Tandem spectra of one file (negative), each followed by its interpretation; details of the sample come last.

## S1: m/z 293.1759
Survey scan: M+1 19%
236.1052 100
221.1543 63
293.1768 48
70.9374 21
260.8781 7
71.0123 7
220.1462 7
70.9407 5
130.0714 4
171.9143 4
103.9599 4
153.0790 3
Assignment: C17H25O4-; most likely C17H26O4 as [M-H]-. No structure assigned. Confidence 0.98. tR 1453 s. Energy setting: 21.5.
Annotated peaks: 221.1543 = C14H21O2-; 236.1052 = C13H16O4-•; 293.1768 = C17H25O4- precursor
Possible structures for C17H26O4 [M-H]- (probability): CC(C)(C)C1=CC(O)(CCC(=O)O)C=C(C(C)(C)C)C1=O: 36%; CCOC(=O)C1=CC(O)(C(C)(C)C)C(=O)C(C(C)(C)C)=C1: 4%; (3,5-ditert-butyl-4-hydroxyphenyl) 3-hydroxypropanoate, CC(C)(C)c1cc(OC(=O)CCO)cc(C(C)(C)C)c1O: 4%; something else: 56%

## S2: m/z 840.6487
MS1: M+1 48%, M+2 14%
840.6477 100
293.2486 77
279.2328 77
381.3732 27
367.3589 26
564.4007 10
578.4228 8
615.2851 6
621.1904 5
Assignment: C48H91NO8P-; most likely C48H92NO8P as [M-H]-. No structure assigned. Likely class: Glycerophospholipids. Confidence 0.98. tR 1453 s. Energy setting: 21.5.
Annotated peaks: 279.2328 = C18H31O2-; 293.2486 = C19H33O2-; 367.3589 = C24H47O2-; 381.3732 = C25H49O2-; 840.6477 = C48H91NO8P- precursor

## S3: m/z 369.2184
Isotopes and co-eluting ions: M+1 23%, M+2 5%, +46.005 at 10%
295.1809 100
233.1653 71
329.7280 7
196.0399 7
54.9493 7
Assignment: Ion formula probably C22H29N2O3-. Confidence 0.60. tR 1461 s. Energy setting: 21.5.
Annotated peaks: 233.1653 = C14H21N2O-; 295.1809 = C19H23N2O-

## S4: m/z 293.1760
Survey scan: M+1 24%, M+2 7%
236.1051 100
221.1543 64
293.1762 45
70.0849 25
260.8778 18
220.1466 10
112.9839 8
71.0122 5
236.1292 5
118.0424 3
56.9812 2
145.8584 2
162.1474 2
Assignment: C17H25O4-; most likely C17H26O4 as [M-H]-. No structure assigned. Confidence 0.98. tR 1465 s. Energy setting: 21.5.
Annotated peaks: 221.1543 = C14H21O2-; 236.1051 = C13H16O4-•; 293.1762 = C17H25O4- precursor
Possible structures for C17H26O4 [M-H]- (probability): CC(C)(C)C1=CC(O)(CCC(=O)O)C=C(C(C)(C)C)C1=O: 36%; CCOC(=O)C1=CC(O)(C(C)(C)C)C(=O)C(C(C)(C)C)=C1: 4%; (3,5-ditert-butyl-4-hydroxyphenyl) 3-hydroxypropanoate, CC(C)(C)c1cc(OC(=O)CCO)cc(C(C)(C)C)c1O: 4%; something else: 56%

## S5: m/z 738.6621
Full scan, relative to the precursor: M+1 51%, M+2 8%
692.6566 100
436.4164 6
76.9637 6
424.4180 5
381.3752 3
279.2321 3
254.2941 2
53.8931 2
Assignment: Composition C45H88NO6-; not identified further. Likely class: Sphingolipids. Confidence 1.00. tR 1469 s. Energy setting: 21.5.
Annotated peaks: 436.4164 = C28H54NO2-; 692.6566 = C44H86NO4-

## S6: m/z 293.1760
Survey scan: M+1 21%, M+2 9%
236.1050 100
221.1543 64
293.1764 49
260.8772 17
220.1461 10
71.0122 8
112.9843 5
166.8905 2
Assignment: C17H25O4-; most likely C17H26O4 as [M-H]-. No structure assigned. Confidence 0.99. tR 1476 s. Energy setting: 21.5.
Annotated peaks: 220.1461 = C14H20O2-•; 221.1543 = C14H21O2-; 236.1050 = C13H16O4-•; 293.1764 = C17H25O4- precursor
Possible structures for C17H26O4 [M-H]- (probability): CC(C)(C)C1=CC(O)(CCC(=O)O)C=C(C(C)(C)C)C1=O: 37%; CCOC(=O)C1=CC(O)(C(C)(C)C)C(=O)C(C(C)(C)C)=C1: 4%; (3,5-ditert-butyl-4-hydroxyphenyl) 3-hydroxypropanoate, CC(C)(C)c1cc(OC(=O)CCO)cc(C(C)(C)C)c1O: 4%; something else: 55%

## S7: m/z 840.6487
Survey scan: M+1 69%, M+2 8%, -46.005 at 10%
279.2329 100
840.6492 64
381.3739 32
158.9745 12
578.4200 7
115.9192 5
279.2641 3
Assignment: Lipid: PE 18:2_25:0 (C48H92NO8P, [M-H]-). Chain lengths come from the fragments; sn-positions and double-bond positions are open. tR 1479 s. Energy setting: 21.5.
Annotated peaks: 279.2329 = C18H31O2-; 381.3739 = C25H49O2-; 578.4200 = C30H61NO7P-; 840.6492 = C48H91NO8P- precursor

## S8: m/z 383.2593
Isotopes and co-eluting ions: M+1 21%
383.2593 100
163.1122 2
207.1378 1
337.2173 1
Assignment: C25H35O3-; most likely C25H36O3 as [M-H]-. No structure assigned. Likely class: Benzene and substituted derivatives. Confidence 0.99. tR 1479 s. Energy setting: 21.5.
Annotated peaks: 163.1122 = C11H15O-; 337.2173 = C23H29O2-; 383.2593 = C25H35O3- precursor

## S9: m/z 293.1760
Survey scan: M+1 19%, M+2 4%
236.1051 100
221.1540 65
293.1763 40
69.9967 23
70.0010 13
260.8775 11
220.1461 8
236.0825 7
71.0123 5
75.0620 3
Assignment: C17H25O4-; most likely C17H26O4 as [M-H]-. No structure assigned. Confidence 0.98. tR 1487 s. Energy setting: 21.5.
Annotated peaks: 221.1540 = C14H21O2-; 236.1051 = C13H16O4-•; 293.1763 = C17H25O4- precursor
Possible structures for C17H26O4 [M-H]- (probability): CC(C)(C)C1=CC(O)(CCC(=O)O)C=C(C(C)(C)C)C1=O: 36%; CCOC(=O)C1=CC(O)(C(C)(C)C)C(=O)C(C(C)(C)C)=C1: 4%; (3,5-ditert-butyl-4-hydroxyphenyl) 3-hydroxypropanoate, CC(C)(C)c1cc(OC(=O)CCO)cc(C(C)(C)C)c1O: 4%; something else: 56%

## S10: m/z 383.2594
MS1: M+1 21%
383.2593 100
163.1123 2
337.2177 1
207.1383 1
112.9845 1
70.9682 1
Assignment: C25H35O3-; most likely C25H36O3 as [M-H]-. No structure assigned. Likely class: Benzene and substituted derivatives. Confidence 0.99. tR 1502 s. Energy setting: 21.5.
Annotated peaks: 163.1123 = C11H15O-; 207.1383 = C13H19O2-; 337.2177 = C23H29O2-; 383.2593 = C25H35O3- precursor
Possible structures for C25H36O3 [M-H]- (probability): CCOCc1cc(Cc2cc(C)cc(C(C)(C)C)c2O)c(O)c(C(C)(C)C)c1 (in silico): 6%; CCOCc1cc(C(C)(C)C)cc(Cc2cc(C(C)(C)C)cc(C)c2O)c1O (in silico): 5%; CCOC(c1cc(C)cc(C(C)(C)C)c1O)c1cc(C)cc(C(C)(C)C)c1O: 4%; something else: 85%

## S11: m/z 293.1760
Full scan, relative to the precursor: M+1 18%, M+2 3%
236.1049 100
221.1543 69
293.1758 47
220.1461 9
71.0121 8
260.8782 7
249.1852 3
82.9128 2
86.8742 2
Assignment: Composition C17H25O4-; not identified further. Confidence 1.00. tR 1510 s. Energy setting: 21.5.
Annotated peaks: 221.1543 = C14H21O2-; 236.1049 = C13H16O4-•; 293.1758 = C17H25O4- precursor

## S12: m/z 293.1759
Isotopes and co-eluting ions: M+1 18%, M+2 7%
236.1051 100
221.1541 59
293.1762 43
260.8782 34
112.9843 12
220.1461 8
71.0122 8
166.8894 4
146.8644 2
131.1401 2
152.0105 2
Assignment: C17H25O4-; most likely C17H26O4 as [M-H]-. No structure assigned. Confidence 0.99. tR 1533 s. Energy setting: 21.5.
Annotated peaks: 221.1541 = C14H21O2-; 236.1051 = C13H16O4-•; 293.1762 = C17H25O4- precursor
Possible structures for C17H26O4 [M-H]- (probability): CC(C)(C)C1=CC(O)(CCC(=O)O)C=C(C(C)(C)C)C1=O: 37%; CCOC(=O)C1=CC(O)(C(C)(C)C)C(=O)C(C(C)(C)C)=C1: 4%; (3,5-ditert-butyl-4-hydroxyphenyl) 3-hydroxypropanoate, CC(C)(C)c1cc(OC(=O)CCO)cc(C(C)(C)C)c1O: 4%; something else: 55%

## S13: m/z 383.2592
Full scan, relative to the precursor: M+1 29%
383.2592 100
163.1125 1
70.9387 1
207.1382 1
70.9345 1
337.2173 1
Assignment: C25H35O3-; most likely C25H36O3 as [M-H]-. No structure assigned. Likely class: Benzene and substituted derivatives. Confidence 0.96. tR 1534 s. Energy setting: 21.5.
Annotated peaks: 163.1125 = C11H15O-; 207.1382 = C13H19O2-; 337.2173 = C23H29O2-; 383.2592 = C25H35O3- precursor

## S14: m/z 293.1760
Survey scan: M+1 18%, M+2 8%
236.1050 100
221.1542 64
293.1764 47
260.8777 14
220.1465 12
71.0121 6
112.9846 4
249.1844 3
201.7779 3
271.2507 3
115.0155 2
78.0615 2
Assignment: C17H25O4-; most likely C17H26O4 as [M-H]-. No structure assigned. Confidence 0.99. tR 1544 s. Energy setting: 21.5.
Annotated peaks: 220.1465 = C14H20O2-•; 221.1542 = C14H21O2-; 236.1050 = C13H16O4-•; 293.1764 = C17H25O4- precursor
Possible structures for C17H26O4 [M-H]- (probability): CC(C)(C)C1=CC(O)(CCC(=O)O)C=C(C(C)(C)C)C1=O: 37%; CCOC(=O)C1=CC(O)(C(C)(C)C)C(=O)C(C(C)(C)C)=C1: 4%; (3,5-ditert-butyl-4-hydroxyphenyl) 3-hydroxypropanoate, CC(C)(C)c1cc(OC(=O)CCO)cc(C(C)(C)C)c1O: 4%; something else: 55%

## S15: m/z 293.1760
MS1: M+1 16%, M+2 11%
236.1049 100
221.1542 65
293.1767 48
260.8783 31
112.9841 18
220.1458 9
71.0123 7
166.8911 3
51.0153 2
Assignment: C17H25O4-; most likely C17H26O4 as [M-H]-. No structure assigned. Confidence 0.99. tR 1556 s. Energy setting: 21.5.
Annotated peaks: 221.1542 = C14H21O2-; 236.1049 = C13H16O4-•; 293.1767 = C17H25O4- precursor
Possible structures for C17H26O4 [M-H]- (probability): CC(C)(C)C1=CC(O)(CCC(=O)O)C=C(C(C)(C)C)C1=O: 37%; CCOC(=O)C1=CC(O)(C(C)(C)C)C(=O)C(C(C)(C)C)=C1: 4%; (3,5-ditert-butyl-4-hydroxyphenyl) 3-hydroxypropanoate, CC(C)(C)c1cc(OC(=O)CCO)cc(C(C)(C)C)c1O: 4%; something else: 55%

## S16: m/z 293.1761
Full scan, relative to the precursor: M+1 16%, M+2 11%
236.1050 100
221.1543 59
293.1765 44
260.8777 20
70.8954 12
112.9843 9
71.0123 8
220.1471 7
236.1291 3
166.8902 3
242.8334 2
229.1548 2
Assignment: C17H25O4-; most likely C17H26O4 as [M-H]-. No structure assigned. Confidence 0.98. tR 1567 s. Energy setting: 21.5.
Annotated peaks: 221.1543 = C14H21O2-; 236.1050 = C13H16O4-•; 293.1765 = C17H25O4- precursor
Possible structures for C17H26O4 [M-H]- (probability): CC(C)(C)C1=CC(O)(CCC(=O)O)C=C(C(C)(C)C)C1=O: 37%; CCOC(=O)C1=CC(O)(C(C)(C)C)C(=O)C(C(C)(C)C)=C1: 4%; (3,5-ditert-butyl-4-hydroxyphenyl) 3-hydroxypropanoate, CC(C)(C)c1cc(OC(=O)CCO)cc(C(C)(C)C)c1O: 4%; something else: 55%

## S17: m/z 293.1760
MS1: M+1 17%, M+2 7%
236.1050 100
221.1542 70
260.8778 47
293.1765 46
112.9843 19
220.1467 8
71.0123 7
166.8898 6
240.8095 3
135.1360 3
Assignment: C17H25O4-; most likely C17H26O4 as [M-H]-. No structure assigned. Confidence 0.98. tR 1578 s. Energy setting: 21.5.
Annotated peaks: 221.1542 = C14H21O2-; 236.1050 = C13H16O4-•; 293.1765 = C17H25O4- precursor
Possible structures for C17H26O4 [M-H]- (probability): CC(C)(C)C1=CC(O)(CCC(=O)O)C=C(C(C)(C)C)C1=O: 37%; CCOC(=O)C1=CC(O)(C(C)(C)C)C(=O)C(C(C)(C)C)=C1: 4%; (3,5-ditert-butyl-4-hydroxyphenyl) 3-hydroxypropanoate, CC(C)(C)c1cc(OC(=O)CCO)cc(C(C)(C)C)c1O: 4%; something else: 55%

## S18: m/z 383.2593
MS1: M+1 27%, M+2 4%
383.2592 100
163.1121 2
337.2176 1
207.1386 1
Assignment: C25H35O3-; most likely C25H36O3 as [M-H]-. No structure assigned. Likely class: Benzene and substituted derivatives. Confidence 0.99. tR 1602 s. Energy setting: 21.5.
Annotated peaks: 163.1121 = C11H15O-; 207.1386 = C13H19O2-; 337.2176 = C23H29O2-; 383.2592 = C25H35O3- precursor

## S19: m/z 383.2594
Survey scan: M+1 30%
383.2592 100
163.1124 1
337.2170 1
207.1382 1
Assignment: C25H35O3-; most likely C25H36O3 as [M-H]-. No structure assigned. Likely class: Benzene and substituted derivatives. Confidence 0.99. tR 1614 s. Energy setting: 21.5.
Annotated peaks: 163.1124 = C11H15O-; 207.1382 = C13H19O2-; 337.2170 = C23H29O2-; 383.2592 = C25H35O3- precursor

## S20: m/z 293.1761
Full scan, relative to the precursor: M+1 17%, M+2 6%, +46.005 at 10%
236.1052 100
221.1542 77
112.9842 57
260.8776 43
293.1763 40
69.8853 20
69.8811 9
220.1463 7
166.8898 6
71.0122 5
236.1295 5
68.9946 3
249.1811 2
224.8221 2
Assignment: C17H25O4-; most likely C17H26O4 as [M-H]-. No structure assigned. Confidence 0.98. tR 1624 s. Energy setting: 21.5.
Annotated peaks: 221.1542 = C14H21O2-; 236.1052 = C13H16O4-•; 293.1763 = C17H25O4- precursor

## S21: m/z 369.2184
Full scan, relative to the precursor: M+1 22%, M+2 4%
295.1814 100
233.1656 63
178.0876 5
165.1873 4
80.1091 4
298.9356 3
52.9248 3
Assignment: Ion formula probably C22H29N2O3-. Confidence 0.67. tR 1632 s. Energy setting: 21.5.
Annotated peaks: 178.0876 = C10H12NO2-; 233.1656 = C14H21N2O-; 295.1814 = C19H23N2O-

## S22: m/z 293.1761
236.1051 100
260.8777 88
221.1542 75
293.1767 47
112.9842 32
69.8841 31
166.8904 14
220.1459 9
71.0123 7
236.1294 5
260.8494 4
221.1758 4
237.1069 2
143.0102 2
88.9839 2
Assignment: C17H25O4-; most likely C17H26O4 as [M-H]-. No structure assigned. Confidence 0.91. tR 1647 s. Energy setting: 21.5.
Annotated peaks: 221.1542 = C14H21O2-; 236.1051 = C13H16O4-•; 293.1767 = C17H25O4- precursor
Possible structures for C17H26O4 [M-H]- (probability): CC(C)(C)C1=CC(O)(CCC(=O)O)C=C(C(C)(C)C)C1=O: 10%; something else: 90%

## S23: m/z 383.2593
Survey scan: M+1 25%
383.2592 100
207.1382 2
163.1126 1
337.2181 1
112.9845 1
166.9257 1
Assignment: C25H35O3-; most likely C25H36O3 as [M-H]-. No structure assigned. Likely class: Benzene and substituted derivatives. Confidence 0.98. tR 1659 s. Energy setting: 21.5.
Annotated peaks: 163.1126 = C11H15O-; 207.1382 = C13H19O2-; 383.2592 = C25H35O3- precursor
Possible structures for C25H36O3 [M-H]- (probability): CCOCc1cc(Cc2cc(C)cc(C(C)(C)C)c2O)c(O)c(C(C)(C)C)c1 (in silico): 6%; CCOCc1cc(C(C)(C)C)cc(Cc2cc(C(C)(C)C)cc(C)c2O)c1O (in silico): 5%; CCOC(c1cc(C)cc(C(C)(C)C)c1O)c1cc(C)cc(C(C)(C)C)c1O: 4%; something else: 85%

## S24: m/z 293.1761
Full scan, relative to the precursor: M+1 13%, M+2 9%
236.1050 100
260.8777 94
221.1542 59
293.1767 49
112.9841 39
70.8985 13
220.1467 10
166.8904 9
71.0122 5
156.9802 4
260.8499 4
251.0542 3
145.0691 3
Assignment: C17H25O4-; most likely C17H26O4 as [M-H]-. No structure assigned. Confidence 0.98. tR 1681 s. Energy setting: 21.5.
Annotated peaks: 221.1542 = C14H21O2-; 236.1050 = C13H16O4-•; 293.1767 = C17H25O4- precursor

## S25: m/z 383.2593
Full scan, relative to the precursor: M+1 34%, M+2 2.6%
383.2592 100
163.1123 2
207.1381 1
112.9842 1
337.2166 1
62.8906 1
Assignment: C25H35O3-; most likely C25H36O3 as [M-H]-. No structure assigned. Likely class: Benzene and substituted derivatives. Confidence 0.98. tR 1682 s. Energy setting: 21.5.
Annotated peaks: 163.1123 = C11H15O-; 207.1381 = C13H19O2-; 337.2166 = C23H29O2-; 383.2592 = C25H35O3- precursor
Possible structures for C25H36O3 [M-H]- (probability): CCOCc1cc(Cc2cc(C)cc(C(C)(C)C)c2O)c(O)c(C(C)(C)C)c1 (in silico): 6%; CCOCc1cc(C(C)(C)C)cc(Cc2cc(C(C)(C)C)cc(C)c2O)c1O (in silico): 5%; CCOC(c1cc(C)cc(C(C)(C)C)c1O)c1cc(C)cc(C(C)(C)C)c1O: 4%; something else: 85%

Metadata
Species: Solanum lycopersicum
Instrument: Thermo Q Exactive Plus Orbitrap
Strain: Moneymaker
Material: roots
Method: C30 reversed phase, negative mode
Extract: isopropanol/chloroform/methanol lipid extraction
Treatment: hypoxia (48 h waterlogging)
Run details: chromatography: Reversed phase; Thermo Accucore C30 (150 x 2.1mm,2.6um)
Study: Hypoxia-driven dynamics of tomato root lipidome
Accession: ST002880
